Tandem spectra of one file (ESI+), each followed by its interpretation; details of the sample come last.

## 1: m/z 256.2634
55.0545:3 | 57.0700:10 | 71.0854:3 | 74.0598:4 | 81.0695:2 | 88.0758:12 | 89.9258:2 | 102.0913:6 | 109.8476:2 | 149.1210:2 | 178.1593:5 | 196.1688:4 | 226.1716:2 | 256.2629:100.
Likely formula C16H33NO ([M+H]+, ion C16H34NO+). (p = 0.94). RT 8.5 min.
Peak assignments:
- 55.0545 C4H7+
- 57.0700 C4H9+ (C12H25NO lost)
- 71.0854 C5H11+ (C11H23NO lost)
- 74.0598 C3H8NO+ (C13H26 lost)
- 81.0695 C6H9+ (C10H25NO lost)
- 88.0758 C4H10NO+ (C12H24 lost)
- 102.0913 C5H12NO+ (C11H22 lost)
- 256.2629 C16H34NO+ (precursor)
Candidates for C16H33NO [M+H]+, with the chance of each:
- Palmitamide, CCCCCCCCCCCCCCCC(N)=O: 0.33
- 4-Dodecylmorpholine, CCCCCCCCCCCCN1CCOCC1: 0.04
- none of these: 0.63

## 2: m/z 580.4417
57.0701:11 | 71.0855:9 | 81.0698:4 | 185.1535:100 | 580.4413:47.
Composition C30H62NO9+; not identified further. (p = 0.92). RT 9.1 min.
Peak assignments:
- 57.0701 C4H9+
- 71.0855 C5H11+
- 185.1535 C11H21O2+
- 580.4413 C30H62NO9+ (precursor)

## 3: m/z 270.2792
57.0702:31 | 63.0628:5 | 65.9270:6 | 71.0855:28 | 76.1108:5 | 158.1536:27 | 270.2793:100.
Composition C17H36NO+; not identified further. Possibly formed in the source. (p = 1.00). RT 8.7 min.
Peak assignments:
- 57.0702 C4H9+
- 71.0855 C5H11+ (C12H25NO lost)
- 158.1536 C9H20NO+ (C8H16 lost)
- 270.2793 C17H36NO+ (precursor)

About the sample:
Species: Pseudomonas aeruginosa
Instrument: Q Exactive
Study design: Eight clinical Pseudomonas aeruginosa isolates from cystic fibrosis patients were cultured in LB and extracted with three solvent methods to profile specialized metabolites such as quinolones, rhamnolipids, phenazines and pyochelins. Extraction solvent effects on metabolite diversity were compared.
Strain: isolate VVP6
Material: culture
Medium: Lysogeny Broth (LB)
Health: cystic fibrosis clinical isolate
Extract: ethanol
Dataset: P aeruginosa specialized metabolome
Keywords: cystic fibrosis, pseudomonas
